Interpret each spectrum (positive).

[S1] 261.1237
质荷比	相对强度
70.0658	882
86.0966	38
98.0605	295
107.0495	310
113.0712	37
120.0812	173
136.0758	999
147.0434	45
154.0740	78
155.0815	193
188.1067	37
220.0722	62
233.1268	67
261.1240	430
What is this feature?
Putatively cyclo(tyrosyl-prolyl) (C14H16N2O3, [M+H]+): O=C1C(Cc2ccc(O)cc2)N=C(O)C2CCCN12. Eluted at 4.1 min.
Peak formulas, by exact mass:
  70.0658 C4H8N+ pyrrolinium (proline/pyrrolidine immonium)
  98.0605 C5H8NO+
  107.0495 C7H7O+ hydroxybenzyl
  113.0712 C5H9N2O+
  136.0758 C8H10NO+ tyrosine immonium
  147.0434 C9H7O2+
  155.0815 C7H11N2O2+ from *C1N=C(O)C2CCCN2C1=O
  188.1067 C12H14NO+
  261.1240 C14H17N2O3+ precursor

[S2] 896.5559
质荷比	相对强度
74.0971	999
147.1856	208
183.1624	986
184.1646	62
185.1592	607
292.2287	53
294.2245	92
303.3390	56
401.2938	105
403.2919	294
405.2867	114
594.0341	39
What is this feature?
Unknown. Eluted at 4.3 min.

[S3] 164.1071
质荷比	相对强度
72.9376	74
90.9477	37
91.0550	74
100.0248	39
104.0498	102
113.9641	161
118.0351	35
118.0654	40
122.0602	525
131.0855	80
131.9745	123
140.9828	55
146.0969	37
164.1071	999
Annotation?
C10H14NO+; most likely C10H13NO as [M+H]+. No structure assigned. Estimated probability 0.99. Eluted at 4.2 min.
Peak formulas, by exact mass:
  91.0550 C7H7+
  104.0498 C7H6N+
  118.0654 C8H8N+
  122.0602 C7H8NO+
  146.0969 C10H12N+
  164.1071 C10H14NO+ precursor

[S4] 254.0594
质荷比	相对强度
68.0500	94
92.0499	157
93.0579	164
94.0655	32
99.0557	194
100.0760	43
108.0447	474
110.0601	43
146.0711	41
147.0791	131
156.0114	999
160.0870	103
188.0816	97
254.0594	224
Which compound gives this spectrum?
C10H12N3O3S+; most likely C10H11N3O3S as [M+H]+. No structure assigned. Class: Benzene and substituted derivatives. Estimated probability 1.00. Eluted at 4.2 min.
Peak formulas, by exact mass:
  68.0500 C4H6N+
  92.0499 C6H6N+
  93.0579 C6H7N+•
  99.0557 C4H7N2O+
  108.0447 C6H6NO+
  110.0601 C6H8NO+
  146.0711 C8H8N3+
  147.0791 C8H9N3+•
  156.0114 C6H6NO2S+
  160.0870 C9H10N3+
  188.0816 C10H10N3O+
  254.0594 C10H12N3O3S+ precursor

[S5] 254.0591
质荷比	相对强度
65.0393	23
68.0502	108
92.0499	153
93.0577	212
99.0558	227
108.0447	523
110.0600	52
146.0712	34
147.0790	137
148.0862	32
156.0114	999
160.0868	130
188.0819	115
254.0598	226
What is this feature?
C10H12N3O3S+; most likely C10H11N3O3S as [M+H]+. No structure assigned. Class: Benzene and substituted derivatives. Estimated probability 1.00. Eluted at 4.1 min.
Peak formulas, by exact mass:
  68.0502 C4H6N+
  92.0499 C6H6N+
  93.0577 C6H7N+•
  99.0558 C4H7N2O+
  108.0447 C6H6NO+
  110.0600 C6H8NO+
  147.0790 C8H9N3+•
  156.0114 C6H6NO2S+
  160.0868 C9H10N3+
  188.0819 C10H10N3O+
  254.0598 C10H12N3O3S+ precursor

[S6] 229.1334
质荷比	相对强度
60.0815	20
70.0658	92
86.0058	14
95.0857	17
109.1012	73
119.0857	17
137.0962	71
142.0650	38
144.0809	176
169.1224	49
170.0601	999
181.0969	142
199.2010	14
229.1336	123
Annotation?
C14H17N2O+; most likely C14H16N2O as [M+H]+. No structure assigned. Estimated probability 0.89. Eluted at 4.0 min.
Chance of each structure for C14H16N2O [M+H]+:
  3-(1H-indol-3-yl)-N-propan-2-ylprop-2-enamide, CC(C)NC(=O)C=Cc1c[nH]c2ccccc12 (8%)
  CCCNC(=O)C=Cc1c[nH]c2ccccc12 (in silico) (5%)
  none of these (87%)
Peak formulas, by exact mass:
  70.0658 C4H8N+
  109.1012 C8H13+
  137.0962 C9H13O+
  144.0809 C10H10N+
  170.0601 C11H8NO+
  229.1336 C14H17N2O+ precursor

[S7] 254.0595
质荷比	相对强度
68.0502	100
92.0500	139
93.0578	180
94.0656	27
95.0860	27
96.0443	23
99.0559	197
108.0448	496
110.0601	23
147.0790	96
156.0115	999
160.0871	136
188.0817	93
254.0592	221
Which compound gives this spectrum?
C10H12N3O3S+; most likely C10H11N3O3S as [M+H]+. No structure assigned. Class: Benzene and substituted derivatives. Estimated probability 1.00. Eluted at 4.4 min.
Peak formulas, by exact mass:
  68.0502 C4H6N+
  92.0500 C6H6N+
  93.0578 C6H7N+•
  99.0559 C4H7N2O+
  108.0448 C6H6NO+
  156.0115 C6H6NO2S+
  160.0871 C9H10N3+
  188.0817 C10H10N3O+
  254.0592 C10H12N3O3S+ precursor

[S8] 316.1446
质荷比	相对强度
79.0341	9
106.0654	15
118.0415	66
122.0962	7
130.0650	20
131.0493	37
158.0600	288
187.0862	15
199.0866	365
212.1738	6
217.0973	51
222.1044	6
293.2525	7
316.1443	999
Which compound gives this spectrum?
C20H18N3O+; most likely C20H17N3O as [M+H]+. No structure assigned. Class: Indoles and derivatives. Estimated probability 0.89. Eluted at 4.1 min.
Peak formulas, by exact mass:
  106.0654 C7H8N+
  118.0415 C8H6O+•
  130.0650 C9H8N+
  131.0493 C9H7O+
  158.0600 C10H8NO+
  187.0862 C11H11N2O+
  199.0866 C12H11N2O+
  316.1443 C20H18N3O+ precursor

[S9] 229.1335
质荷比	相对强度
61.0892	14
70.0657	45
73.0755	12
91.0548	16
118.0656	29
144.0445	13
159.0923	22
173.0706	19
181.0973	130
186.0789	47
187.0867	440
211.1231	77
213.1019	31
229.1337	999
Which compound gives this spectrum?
C14H17N2O+; most likely C14H16N2O as [M+H]+. No structure assigned. Estimated probability 0.73. Eluted at 4.2 min.
Chance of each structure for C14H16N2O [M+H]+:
  3-(2-methylpropyl)-6-phenyl-1H-pyrazin-2-one, CC(C)Cc1ncc(-c2ccccc2)[nH]c1=O (34%)
  3-(2-methylpropyl)-5-phenyl-1H-pyrazin-2-one, CC(C)Cc1nc(-c2ccccc2)c[nH]c1=O (4%)
  none of these (62%)
Peak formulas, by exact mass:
  70.0657 C4H8N+
  118.0656 C8H8N+
  159.0923 C10H11N2+
  173.0706 C10H9N2O+
  186.0789 C11H10N2O+•
  187.0867 C11H11N2O+
  211.1231 C14H15N2+
  213.1019 C13H13N2O+
  229.1337 C14H17N2O+ precursor

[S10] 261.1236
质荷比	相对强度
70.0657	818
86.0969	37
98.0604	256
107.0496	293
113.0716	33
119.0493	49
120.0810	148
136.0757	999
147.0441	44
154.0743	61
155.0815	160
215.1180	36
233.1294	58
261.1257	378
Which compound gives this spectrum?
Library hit: cyclo(tyrosyl-prolyl); C14H16N2O3; [M+H]+; C(c1ccc(O)cc1)C1N=C(O)C2CCCN2C1=O. Regioisomers cannot be ruled out by MS2. Eluted at 4.2 min.
Peak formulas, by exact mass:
  70.0657 C4H8N+ pyrrolinium (proline/pyrrolidine immonium)
  98.0604 C5H8NO+
  107.0496 C7H7O+ hydroxybenzyl
  113.0716 C5H9N2O+
  119.0493 C8H7O+
  136.0757 C8H10NO+ tyrosine immonium
  147.0441 C9H7O2+
  155.0815 C7H11N2O2+ from *C1N=C(O)C2CCCN2C1=O
  233.1294 C13H17N2O2+
  261.1257 C14H17N2O3+ precursor

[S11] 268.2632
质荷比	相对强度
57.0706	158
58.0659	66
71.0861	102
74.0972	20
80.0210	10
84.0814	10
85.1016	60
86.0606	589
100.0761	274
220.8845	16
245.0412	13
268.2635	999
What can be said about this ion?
Composition C17H34NO+; not identified further. Estimated probability 1.00. Eluted at 4.4 min.
Peak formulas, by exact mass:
  57.0706 C4H9+
  58.0659 C3H8N+
  71.0861 C5H11+
  85.1016 C6H13+
  86.0606 C4H8NO+
  100.0761 C5H10NO+
  268.2635 C17H34NO+ precursor

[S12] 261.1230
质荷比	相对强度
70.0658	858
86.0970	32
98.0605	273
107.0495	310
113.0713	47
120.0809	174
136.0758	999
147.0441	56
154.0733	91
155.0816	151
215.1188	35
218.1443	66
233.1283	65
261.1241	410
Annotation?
[M+H]+, C14H16N2O3, O=C1C(Cc2ccc(O)cc2)N=C(O)C2CCCN12, cyclo(tyrosyl-prolyl) [level 2] Isomers are not excluded. Eluted at 4.1 min.
Peak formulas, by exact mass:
  70.0658 C4H8N+ pyrrolinium (proline/pyrrolidine immonium)
  98.0605 C5H8NO+
  107.0495 C7H7O+ hydroxybenzyl
  113.0713 C5H9N2O+
  136.0758 C8H10NO+ tyrosine immonium
  147.0441 C9H7O2+
  155.0816 C7H11N2O2+ from *C1N=C(O)C2CCCN2C1=O
  233.1283 C13H17N2O2+
  261.1241 C14H17N2O3+ precursor

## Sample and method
Species: Bacillus subtilis
Treatment: sulfamethoxazole
Study: ChemProp2-Xenobiotic Metabolism
Tags: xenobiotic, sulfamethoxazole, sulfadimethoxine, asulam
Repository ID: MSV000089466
